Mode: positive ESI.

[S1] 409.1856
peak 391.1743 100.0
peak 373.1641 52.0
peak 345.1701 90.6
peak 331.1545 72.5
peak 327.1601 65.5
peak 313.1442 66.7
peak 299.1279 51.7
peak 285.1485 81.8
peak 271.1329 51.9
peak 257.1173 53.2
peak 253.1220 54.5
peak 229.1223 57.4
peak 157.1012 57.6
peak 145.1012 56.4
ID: No annotation. Eluted at 6.4 min.

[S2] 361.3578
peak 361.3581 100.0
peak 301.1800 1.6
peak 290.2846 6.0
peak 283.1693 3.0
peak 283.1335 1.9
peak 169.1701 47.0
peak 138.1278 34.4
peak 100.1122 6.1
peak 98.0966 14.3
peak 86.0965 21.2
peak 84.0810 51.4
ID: Formula only (level 4): C24H44N2, [M+H]+. Eluted at 8.2 min.
Peaks: 84.0810 C5H10N+ | 86.0965 C5H12N+ | 98.0966 C6H12N+ | 100.1122 C6H14N+ | 138.1278 C9H16N+ | 169.1701 C10H21N2+ (C14H24 lost) | 290.2846 C20H36N+ (C4H9N lost) | 361.3581 C24H45N2+ precursor

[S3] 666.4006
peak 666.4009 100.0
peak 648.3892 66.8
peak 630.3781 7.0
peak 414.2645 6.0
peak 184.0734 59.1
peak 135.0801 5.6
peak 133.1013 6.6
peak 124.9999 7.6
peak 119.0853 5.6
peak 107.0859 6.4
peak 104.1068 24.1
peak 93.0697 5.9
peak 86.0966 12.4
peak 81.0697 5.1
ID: Precursor ion composition C39H56NO8+; no structure assigned. Eluted at 9.8 min.
Peaks: 81.0697 C6H9+ | 86.0966 C5H12N+ | 93.0697 C7H9+ | 104.1068 C5H14NO+ | 107.0859 C8H11+ | 119.0853 C9H11+ | 133.1013 C10H13+ | 135.0801 C9H11O+ | 184.0734 C9H12O4+• | 414.2645 C25H36NO4+ | 630.3781 C39H52NO6+ (2 H2O lost) | 648.3892 C39H54NO7+ (H2O lost) | 666.4009 C39H56NO8+ precursor

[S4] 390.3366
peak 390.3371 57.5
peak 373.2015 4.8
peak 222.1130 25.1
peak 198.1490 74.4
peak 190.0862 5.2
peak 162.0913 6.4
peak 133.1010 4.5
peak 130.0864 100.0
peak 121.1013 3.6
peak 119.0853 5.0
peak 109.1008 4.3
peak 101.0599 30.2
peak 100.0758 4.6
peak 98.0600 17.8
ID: The ion is C25H44NO2+. Eluted at 9.9 min.
Peaks: 98.0600 C5H8NO+ | 100.0758 C5H10NO+ | 101.0599 C5H9O2+ | 109.1008 C8H13+ | 119.0853 C9H11+ | 130.0864 C6H12NO2+ | 133.1010 C10H13+ | 162.0913 C10H12NO+ | 198.1490 C11H20NO2+ (C14H24 lost) | 390.3371 C25H44NO2+ precursor

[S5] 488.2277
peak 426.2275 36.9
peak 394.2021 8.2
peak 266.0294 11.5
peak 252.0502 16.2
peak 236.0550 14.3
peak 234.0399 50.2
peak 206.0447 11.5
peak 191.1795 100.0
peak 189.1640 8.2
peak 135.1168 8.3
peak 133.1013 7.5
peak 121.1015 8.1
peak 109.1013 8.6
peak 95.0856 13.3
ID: The ion is C26H34NO8+. Eluted at 10.0 min.
Peaks: 95.0856 C7H11+ | 109.1013 C8H13+ | 121.1015 C9H13+ | 133.1013 C10H13+ | 135.1168 C10H15+ | 189.1640 C14H21+ | 191.1795 C14H23+ | 206.0447 C10H8NO4+ | 234.0399 C11H8NO5+ | 236.0550 C11H10NO5+ | 252.0502 C11H10NO6+ | 266.0294 C11H8NO7+ | 394.2021 C24H28NO4+ (C2H6O4 lost) | 426.2275 C25H32NO5+ (CH2O3 lost)

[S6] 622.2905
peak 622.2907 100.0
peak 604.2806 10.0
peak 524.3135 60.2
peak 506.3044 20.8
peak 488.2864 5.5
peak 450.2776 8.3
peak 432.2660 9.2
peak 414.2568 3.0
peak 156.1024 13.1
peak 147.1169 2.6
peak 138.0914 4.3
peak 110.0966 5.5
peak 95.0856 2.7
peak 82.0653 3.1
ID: Level 4: C36H42F2NO4P | [M+H]+. Eluted at 10.2 min.
Peaks: 82.0653 C5H8N+ | 95.0856 C7H11+ | 110.0966 C7H12N+ | 138.0914 C8H12NO+ | 147.1169 C11H15+ | 432.2660 C25H39NO3P+ (C11H4F2O lost) | 524.3135 C36H40F2N+ (H3PO4 lost) | 604.2806 C36H41F2NO3P+ (H2O lost) | 622.2907 C36H43F2NO4P+ precursor

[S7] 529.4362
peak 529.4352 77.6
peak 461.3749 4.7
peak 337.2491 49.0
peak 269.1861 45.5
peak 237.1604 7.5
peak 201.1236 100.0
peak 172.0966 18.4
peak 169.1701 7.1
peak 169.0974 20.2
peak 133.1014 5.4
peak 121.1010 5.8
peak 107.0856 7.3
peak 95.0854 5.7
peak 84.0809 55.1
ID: Ion C33H57N2O3+, likely [M+H]+ of C33H56N2O3; structure open. Eluted at 10.2 min.
Peaks: 84.0809 C5H10N+ | 95.0854 C7H11+ | 107.0856 C8H11+ | 121.1010 C9H13+ | 133.1014 C10H13+ | 169.0974 C8H13N2O2+ | 169.1701 C10H21N2+ | 172.0966 C8H14NO3+ | 201.1236 C9H17N2O3+ | 237.1604 C13H21N2O2+ | 269.1861 C14H25N2O3+ | 337.2491 C19H33N2O3+ (C14H24 lost) | 461.3749 C28H49N2O3+ (C5H8 lost) | 529.4352 C33H57N2O3+ precursor

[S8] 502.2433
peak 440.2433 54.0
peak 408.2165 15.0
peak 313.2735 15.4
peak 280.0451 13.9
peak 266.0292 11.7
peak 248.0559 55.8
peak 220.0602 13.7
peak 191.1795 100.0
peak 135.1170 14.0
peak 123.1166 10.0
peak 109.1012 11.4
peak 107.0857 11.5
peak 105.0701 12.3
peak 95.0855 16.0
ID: The ion is C27H36NO8+. Eluted at 10.4 min.
Peaks: 95.0855 C7H11+ | 105.0701 C8H9+ | 107.0857 C8H11+ | 109.1012 C8H13+ | 123.1166 C9H15+ | 135.1170 C10H15+ | 191.1795 C14H23+ | 220.0602 C11H10NO4+ | 248.0559 C12H10NO5+ | 266.0292 C11H8NO7+ | 280.0451 C12H10NO7+ | 408.2165 C25H30NO4+ (C2H6O4 lost) | 440.2433 C26H34NO5+ (CH2O3 lost)

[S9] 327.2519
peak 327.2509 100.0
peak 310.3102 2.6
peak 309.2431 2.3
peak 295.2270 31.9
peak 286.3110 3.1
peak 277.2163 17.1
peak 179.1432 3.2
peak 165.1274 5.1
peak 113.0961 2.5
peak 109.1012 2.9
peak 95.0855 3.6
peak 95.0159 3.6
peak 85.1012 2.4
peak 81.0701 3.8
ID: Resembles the [M+H]+ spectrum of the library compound (CCCCCCC1OC23OC1CCC2CCC(O)C3O, m/z 285.2060); the precursor differs by +C3H6. Formula C19H34O4, [M+H]+. The scaffold is a hypothesis. Eluted at 10.7 min.
Peaks: 81.0701 C6H9+ | 95.0855 C7H11+ | 109.1012 C8H13+ | 165.1274 C11H17O+ (C8H18O3 lost) | 179.1432 C12H19O+ (C7H16O3 lost) | 277.2163 C18H29O2+ (CH6O2 lost) | 295.2270 C18H31O3+ (CH4O lost) | 309.2431 C19H33O3+ (H2O lost) | 327.2509 C19H35O4+ precursor

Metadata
Source given for the study: environmental samples
MS platform: Q Exactive
Extract: solid phase extraction (PPL), methanol
Material: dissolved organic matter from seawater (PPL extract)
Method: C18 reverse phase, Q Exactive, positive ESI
Dataset: Lab ETNP 2017 and 2018
Keywords: DOM, marine metabolomes
